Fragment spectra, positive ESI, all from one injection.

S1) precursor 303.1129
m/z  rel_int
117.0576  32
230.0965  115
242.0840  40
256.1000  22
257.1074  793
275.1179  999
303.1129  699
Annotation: Ion C19H15N2O2+, likely [M+H]+ of C19H14N2O2; structure open. Likely class: Harmala alkaloids. Retention 167 s.
Structure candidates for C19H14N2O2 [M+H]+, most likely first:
  1-(2-methylphenyl)-9H-pyrido[3,4-b]indole-3-carboxylic acid, Cc1ccccc1-c1nc(C(=O)O)cc2c1[nH]c1ccccc12: 34%
  1-(3-methylphenyl)-9H-pyrido[3,4-b]indole-3-carboxylic acid, Cc1cccc(-c2nc(C(=O)O)cc3c2[nH]c2ccccc23)c1: 18%
  1-(4-methylphenyl)-9H-pyrido[3,4-b]indole-3-carboxylic acid, Cc1ccc(-c2nc(C(=O)O)cc3c2[nH]c2ccccc23)cc1: 15%
  1-benzyl-9H-pyrido[3,4-b]indole-3-carboxylic acid, O=C(O)c1cc2c([nH]c3ccccc32)c(Cc2ccccc2)n1: 5%
  6-methyl-4-phenyl-9H-pyrido[3,4-b]indole-3-carboxylic acid, Cc1ccc2[nH]c3cnc(C(=O)O)c(-c4ccccc4)c3c2c1: 3%
  none of these: 25%
Assigned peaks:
  230.0965 C17H12N+
  257.1074 C18H13N2+
  275.1179 C18H15N2O+
  303.1129 precursor

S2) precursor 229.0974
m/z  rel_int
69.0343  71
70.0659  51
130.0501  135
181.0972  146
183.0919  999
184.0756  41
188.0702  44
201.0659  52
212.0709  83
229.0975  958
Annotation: Ion formula C13H13N2O2+; adduct and structure open. Retention 167 s.
Assigned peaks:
  69.0343 C4H5O+
  70.0659 C4H8N+
  183.0919 C12H11N2+
  184.0756 C12H10NO+
  188.0702 C11H10NO2+
  201.0659 C11H9N2O2+
  212.0709 C13H10NO2+
  229.0975 precursor

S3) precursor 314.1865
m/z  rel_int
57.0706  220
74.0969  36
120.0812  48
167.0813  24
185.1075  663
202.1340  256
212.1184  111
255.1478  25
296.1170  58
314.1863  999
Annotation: Ion formula C18H24N3O2+; adduct and structure open. Retention 168 s.
Assigned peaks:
  57.0706 C4H9+
  74.0969 C4H12N+
  120.0812 C8H10N+
  185.1075 C12H13N2+
  202.1340 C12H16N3+
  212.1184 C13H14N3+
  314.1863 precursor

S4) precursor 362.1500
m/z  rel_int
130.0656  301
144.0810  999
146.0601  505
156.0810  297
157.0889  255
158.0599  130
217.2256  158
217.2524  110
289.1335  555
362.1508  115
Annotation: Ion C21H20N3O3+, likely [M+H]+ of C21H19N3O3; structure open. Likely class: Harmala alkaloids. Retention 169 s.
Structure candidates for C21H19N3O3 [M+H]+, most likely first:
  Indole-3-acetyl-L-tryptophan, O=C(Cc1c[nH]c2ccccc12)NC(Cc1c[nH]c2ccccc12)C(=O)O: 12%
  O=C(O)C1Cc2c([nH]c3ccccc23)C(Cc2c[nH]c3ccc(O)cc23)N1 (in silico): 8%
  O=C(O)C1Cc2c([nH]c3ccccc23)C(Cc2c(O)[nH]c3ccccc23)N1 (in silico): 3%
  none of these: 77%
Assigned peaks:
  130.0656 C9H8N+
  144.0810 C10H10N+
  146.0601 C9H8NO+
  156.0810 C11H10N+
  157.0889 C11H11N+•
  158.0599 C10H8NO+
  289.1335 C19H17N2O+
  362.1508 precursor

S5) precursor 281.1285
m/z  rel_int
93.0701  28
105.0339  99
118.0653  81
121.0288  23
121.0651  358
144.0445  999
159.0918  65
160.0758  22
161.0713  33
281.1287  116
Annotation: Ion C17H17N2O2+, likely [M+H]+ of C17H16N2O2; structure open. Likely class: Indoles and derivatives. Retention 171 s.
Structure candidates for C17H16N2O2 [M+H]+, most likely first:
  N-[2-(4-hydroxyphenyl)ethyl]-1H-indole-2-carboxamide, O=C(NCCc1ccc(O)cc1)c1cc2ccccc2[nH]1: 42%
  N-[2-(4-hydroxyphenyl)ethyl]-1H-indole-3-carboxamide, O=C(NCCc1ccc(O)cc1)c1c[nH]c2ccccc12: 4%
  none of these: 54%
Assigned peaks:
  105.0339 C7H5O+
  118.0653 C8H8N+
  121.0651 C8H9O+
  144.0445 C9H6NO+
  159.0918 C10H11N2+
  281.1287 precursor

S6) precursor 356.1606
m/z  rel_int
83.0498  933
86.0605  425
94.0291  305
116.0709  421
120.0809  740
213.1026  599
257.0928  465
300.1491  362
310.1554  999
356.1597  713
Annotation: Ion formula C19H22N3O4+; adduct and structure open. Retention 171 s.
Assigned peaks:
  83.0498 C5H7O+
  86.0605 C4H8NO+
  94.0291 C5H4NO+
  116.0709 C5H10NO2+
  120.0809 C8H10N+
  213.1026 C13H13N2O+
  257.0928 C14H13N2O3+
  310.1554 C18H20N3O2+
  356.1597 precursor

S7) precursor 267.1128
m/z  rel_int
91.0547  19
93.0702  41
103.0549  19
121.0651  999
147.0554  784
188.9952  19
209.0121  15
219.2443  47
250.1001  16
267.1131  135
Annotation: Ion C16H15N2O2+, likely [M+H]+ of C16H14N2O2; structure open. Retention 171 s.
Structure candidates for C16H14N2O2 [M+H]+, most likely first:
  O=c1c2ccccc2ncn1CCc1ccc(O)cc1 (in silico): 14%
  3-[2-(4-hydroxyphenyl)ethylimino]-1H-indol-2-one, O=C1Nc2ccccc2C1=NCCc1ccc(O)cc1: 6%
  4-(2-quinazolin-4-yloxyethyl)phenol, Oc1ccc(CCOc2ncnc3ccccc23)cc1: 4%
  none of these: 76%
Assigned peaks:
  93.0702 C7H9+
  121.0651 C8H9O+
  147.0554 C8H7N2O+
  267.1131 precursor

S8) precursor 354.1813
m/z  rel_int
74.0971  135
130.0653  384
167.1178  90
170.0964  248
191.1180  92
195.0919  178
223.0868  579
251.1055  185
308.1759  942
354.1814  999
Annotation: Ion formula C20H24N3O3+; adduct and structure open. Likely class: Carboxylic acids and derivatives. Retention 171 s.
Assigned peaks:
  74.0971 C4H12N+
  130.0653 C9H8N+
  167.1178 C9H15N2O+
  170.0964 C12H12N+
  191.1180 C11H15N2O+
  195.0919 C13H11N2+
  223.0868 C14H11N2O+
  251.1055 C15H13N3O+•
  308.1759 C19H22N3O+
  354.1814 precursor

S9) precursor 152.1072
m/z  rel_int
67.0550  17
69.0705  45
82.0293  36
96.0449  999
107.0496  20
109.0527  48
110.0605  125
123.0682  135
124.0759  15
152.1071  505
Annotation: Ion formula C9H14NO+; adduct and structure open. Retention 172 s.
Assigned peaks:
  69.0705 C5H9+
  96.0449 C5H6NO+
  110.0605 C6H8NO+
  123.0682 C7H9NO+•
  152.1071 precursor

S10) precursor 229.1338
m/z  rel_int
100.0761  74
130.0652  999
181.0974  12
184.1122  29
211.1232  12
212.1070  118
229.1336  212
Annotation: Ion formula C14H17N2O+; adduct and structure open. Likely class: Indoles and derivatives. Retention 172 s.
Assigned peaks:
  100.0761 C5H10NO+
  130.0652 C9H8N+
  212.1070 C14H14NO+
  229.1336 precursor

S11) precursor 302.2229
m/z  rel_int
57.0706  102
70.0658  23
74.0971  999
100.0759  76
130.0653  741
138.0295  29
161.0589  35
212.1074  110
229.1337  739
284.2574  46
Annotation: Formula C18H27N3O ([M+H]+), rings plus double bonds: 7. No structure assigned. Retention 173 s.
Assigned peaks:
  57.0706 C4H9+
  74.0971 C4H12N+
  100.0759 C5H10NO+
  130.0653 C9H8N+
  229.1337 C14H17N2O+

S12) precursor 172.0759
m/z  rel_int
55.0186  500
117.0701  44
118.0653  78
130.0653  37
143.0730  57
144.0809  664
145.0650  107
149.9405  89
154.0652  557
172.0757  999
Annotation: Ion formula C11H10NO+; adduct and structure open. Retention 173 s.
Assigned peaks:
  55.0186 C3H3O+
  117.0701 C9H9+
  118.0653 C8H8N+
  130.0653 C9H8N+
  144.0809 C10H10N+
  145.0650 C10H9O+
  154.0652 C11H8N+
  172.0757 precursor

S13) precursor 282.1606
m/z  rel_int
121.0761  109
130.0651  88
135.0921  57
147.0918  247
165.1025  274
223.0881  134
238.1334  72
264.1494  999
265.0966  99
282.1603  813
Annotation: Ion C17H20N3O+, likely [M+H]+ of C17H19N3O; structure open. Retention 174 s.
Assigned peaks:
  121.0761 C7H9N2+
  130.0651 C9H8N+
  135.0921 C8H11N2+
  147.0918 C9H11N2+
  165.1025 C9H13N2O+
  223.0881 C14H11N2O+
  264.1494 C17H18N3+
  282.1603 precursor

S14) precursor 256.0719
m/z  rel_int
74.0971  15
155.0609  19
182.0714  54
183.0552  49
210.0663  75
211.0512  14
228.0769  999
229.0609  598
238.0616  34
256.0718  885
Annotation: Ion C13H10N3O3+, likely [M+H]+ of C13H9N3O3; structure open. Retention 174 s.
Structure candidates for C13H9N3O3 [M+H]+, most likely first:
  1-carbamoyl-9H-pyrido[3,4-b]indole-3-carboxylic acid, NC(=O)c1nc(C(=O)O)cc2c1[nH]c1ccccc12: 48%
  none of these: 52%
Assigned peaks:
  182.0714 C11H8N3+
  183.0552 C11H7N2O+
  210.0663 C12H8N3O+
  228.0769 C12H10N3O2+
  229.0609 C12H9N2O3+
  256.0718 precursor

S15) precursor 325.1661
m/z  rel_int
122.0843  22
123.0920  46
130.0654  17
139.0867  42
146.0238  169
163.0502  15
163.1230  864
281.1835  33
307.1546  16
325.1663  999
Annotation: Ion formula C18H21N4O2+; adduct and structure open. Retention 176 s.
Assigned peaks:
  123.0920 C7H11N2+
  139.0867 C7H11N2O+
  163.1230 C10H15N2+
  325.1663 precursor

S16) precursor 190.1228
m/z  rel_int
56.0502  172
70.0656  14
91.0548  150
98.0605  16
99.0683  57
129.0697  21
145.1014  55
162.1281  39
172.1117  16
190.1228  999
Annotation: Ion formula C12H16NO+; adduct and structure open. Retention 176 s.
Assigned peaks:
  56.0502 C3H6N+
  70.0656 C4H8N+
  91.0548 C7H7+
  98.0605 C5H8NO+
  129.0697 C10H9+
  145.1014 C11H13+
  162.1281 C11H16N+
  172.1117 C12H14N+
  190.1228 precursor

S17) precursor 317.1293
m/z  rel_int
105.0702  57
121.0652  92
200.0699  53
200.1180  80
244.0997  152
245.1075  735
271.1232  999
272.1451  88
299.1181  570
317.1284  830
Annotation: Ion formula C20H17N2O2+; adduct and structure open. Retention 177 s.
Assigned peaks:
  105.0702 C8H9+
  121.0652 C8H9O+
  244.0997 C17H12N2+•
  245.1075 C17H13N2+
  271.1232 C19H15N2+
  299.1181 C20H15N2O+
  317.1284 precursor

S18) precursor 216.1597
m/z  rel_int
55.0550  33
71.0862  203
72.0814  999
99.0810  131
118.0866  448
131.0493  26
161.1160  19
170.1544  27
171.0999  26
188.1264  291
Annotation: Ion C11H22NO3+, likely [M+H]+ of C11H21NO3; structure open. Likely class: Carboxylic acids and derivatives. Retention 178 s.
Assigned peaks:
  71.0862 C5H11+
  72.0814 C4H10N+
  99.0810 C6H11O+
  118.0866 C5H12NO2+

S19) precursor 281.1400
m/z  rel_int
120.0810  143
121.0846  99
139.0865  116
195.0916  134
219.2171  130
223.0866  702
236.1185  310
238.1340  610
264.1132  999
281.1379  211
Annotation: Ion C16H17N4O+, likely [M+H]+ of C16H16N4O; structure open. Retention 178 s.
Assigned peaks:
  120.0810 C8H10N+
  139.0865 C7H11N2O+
  195.0916 C13H11N2+
  223.0866 C14H11N2O+
  236.1185 C15H14N3+
  238.1340 C15H16N3+
  264.1132 C16H14N3O+
  281.1379 precursor

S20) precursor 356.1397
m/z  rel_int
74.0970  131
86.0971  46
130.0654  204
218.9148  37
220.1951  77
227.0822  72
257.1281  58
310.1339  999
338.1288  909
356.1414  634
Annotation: Ion C22H18N3O2+, likely [M+H]+ of C22H17N3O2; structure open. Retention 178 s.
Assigned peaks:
  130.0654 C9H8N+
  227.0822 C13H11N2O2+
  310.1339 C21H16N3+
  338.1288 C22H16N3O+
  356.1414 precursor

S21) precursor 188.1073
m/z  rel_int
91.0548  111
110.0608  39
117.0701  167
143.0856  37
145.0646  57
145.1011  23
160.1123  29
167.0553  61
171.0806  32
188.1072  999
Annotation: Ion formula C12H14NO+; adduct and structure open. Retention 178 s.
Assigned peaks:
  91.0548 C7H7+
  110.0608 C6H8NO+
  117.0701 C9H9+
  143.0856 C11H11+
  145.0646 C10H9O+
  145.1011 C11H13+
  160.1123 C11H14N+
  171.0806 C12H11O+
  188.1072 precursor

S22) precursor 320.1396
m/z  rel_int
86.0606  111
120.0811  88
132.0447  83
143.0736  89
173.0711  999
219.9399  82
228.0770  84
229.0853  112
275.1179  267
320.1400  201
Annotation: Ion formula C19H18N3O2+; adduct and structure open. Retention 179 s.
Assigned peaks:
  86.0606 C4H8NO+
  120.0811 C8H10N+
  132.0447 C8H6NO+
  173.0711 C10H9N2O+
  228.0770 C12H10N3O2+
  229.0853 C12H11N3O2+•
  275.1179 C18H15N2O+
  320.1400 precursor

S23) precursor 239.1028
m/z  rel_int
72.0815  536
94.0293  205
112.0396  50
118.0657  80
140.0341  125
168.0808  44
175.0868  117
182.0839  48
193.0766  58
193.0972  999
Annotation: Ion C11H15N2O4+, likely [M+H]+ of C11H14N2O4; structure open. Likely class: Carboxylic acids and derivatives. Retention 179 s.
Structure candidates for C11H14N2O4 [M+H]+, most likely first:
  CC(C)C(NC(=O)c1cccc(=O)[nH]1)C(=O)O: 8%
  CC(C)C(NC(=O)c1ccc[nH]c1=O)C(=O)O: 5%
  none of these: 87%
Assigned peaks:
  72.0815 C4H10N+
  94.0293 C5H4NO+
  112.0396 C5H6NO2+
  118.0657 C8H8N+
  140.0341 C6H6NO3+
  175.0868 C10H11N2O+
  193.0972 C10H13N2O2+

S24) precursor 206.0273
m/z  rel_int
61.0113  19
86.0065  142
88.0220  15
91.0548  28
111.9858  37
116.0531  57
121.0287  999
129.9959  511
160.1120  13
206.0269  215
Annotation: Ion formula C10H8NO2S+; adduct and structure open. Likely class: Organooxygen compounds. Retention 179 s.
Assigned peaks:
  86.0065 C3H4NS+
  121.0287 C7H5O2+
  129.9959 C4H4NO2S+
  206.0269 precursor

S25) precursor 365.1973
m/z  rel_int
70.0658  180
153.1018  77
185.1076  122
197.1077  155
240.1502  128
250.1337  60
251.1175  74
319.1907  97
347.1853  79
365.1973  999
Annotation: Ion C21H25N4O2+, likely [M+H]+ of C21H24N4O2; structure open. Retention 180 s.
Assigned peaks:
  70.0658 C4H8N+
  153.1018 C8H13N2O+
  185.1076 C12H13N2+
  197.1077 C13H13N2+
  240.1502 C15H18N3+
  250.1337 C16H16N3+
  251.1175 C16H15N2O+
  365.1973 precursor

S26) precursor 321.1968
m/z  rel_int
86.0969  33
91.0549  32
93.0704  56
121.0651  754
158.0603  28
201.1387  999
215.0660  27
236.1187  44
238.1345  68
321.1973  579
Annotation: Ion formula C21H25N2O+; adduct and structure open. Retention 181 s.
Assigned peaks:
  93.0704 C7H9+
  121.0651 C8H9O+
  201.1387 C13H17N2+
  321.1973 precursor

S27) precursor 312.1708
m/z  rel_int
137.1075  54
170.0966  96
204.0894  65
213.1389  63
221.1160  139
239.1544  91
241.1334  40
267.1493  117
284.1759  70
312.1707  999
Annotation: Ion formula C18H22N3O2+; adduct and structure open. Retention 182 s.
Assigned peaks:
  137.1075 C8H13N2+
  170.0966 C12H12N+
  204.0894 C11H12N2O2+•
  213.1389 C14H17N2+
  221.1160 C11H15N3O2+•
  239.1544 C16H19N2+
  241.1334 C15H17N2O+
  267.1493 C17H19N2O+
  284.1759 C17H22N3O+
  312.1707 precursor

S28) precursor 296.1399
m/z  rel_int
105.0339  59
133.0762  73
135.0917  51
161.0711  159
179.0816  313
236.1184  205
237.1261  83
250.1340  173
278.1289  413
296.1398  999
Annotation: Ion C17H18N3O2+, likely [M+H]+ of C17H17N3O2; structure open. Retention 182 s.
Assigned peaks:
  105.0339 C7H5O+
  133.0762 C8H9N2+
  135.0917 C8H11N2+
  161.0711 C9H9N2O+
  179.0816 C9H11N2O2+
  236.1184 C15H14N3+
  237.1261 C15H15N3+•
  250.1340 C16H16N3+
  278.1289 C17H16N3O+
  296.1398 precursor

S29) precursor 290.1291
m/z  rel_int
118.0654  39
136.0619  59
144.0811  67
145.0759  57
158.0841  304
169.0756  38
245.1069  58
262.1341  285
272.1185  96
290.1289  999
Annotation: Best ion formula, uncertain: C18H16N3O+. Retention 185 s.
Assigned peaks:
  118.0654 C8H8N+
  144.0811 C10H10N+
  145.0759 C9H9N2+
  158.0841 C10H10N2+•
  169.0756 C11H9N2+
  262.1341 C17H16N3+
  272.1185 C18H14N3+
  290.1289 precursor

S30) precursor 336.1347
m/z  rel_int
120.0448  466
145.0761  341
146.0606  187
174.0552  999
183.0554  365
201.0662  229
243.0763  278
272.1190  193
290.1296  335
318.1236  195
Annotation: Ion C19H18N3O3+, likely [M+H]+ of C19H17N3O3; structure open. Retention 189 s.
Assigned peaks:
  120.0448 C7H6NO+
  145.0761 C9H9N2+
  146.0606 C9H8NO+
  174.0552 C10H8NO2+
  183.0554 C11H7N2O+
  201.0662 C11H9N2O2+
  243.0763 C13H11N2O3+
  272.1190 C18H14N3+
  290.1296 C18H16N3O+
  318.1236 C19H16N3O2+

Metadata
Sample origin: Bacillus subtilis
Study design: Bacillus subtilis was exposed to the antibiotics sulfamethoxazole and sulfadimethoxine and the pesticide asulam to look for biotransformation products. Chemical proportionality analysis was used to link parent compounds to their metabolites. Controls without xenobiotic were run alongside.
Treatment: untreated control
Study: ChemProp2-Xenobiotic Metabolism
Tags: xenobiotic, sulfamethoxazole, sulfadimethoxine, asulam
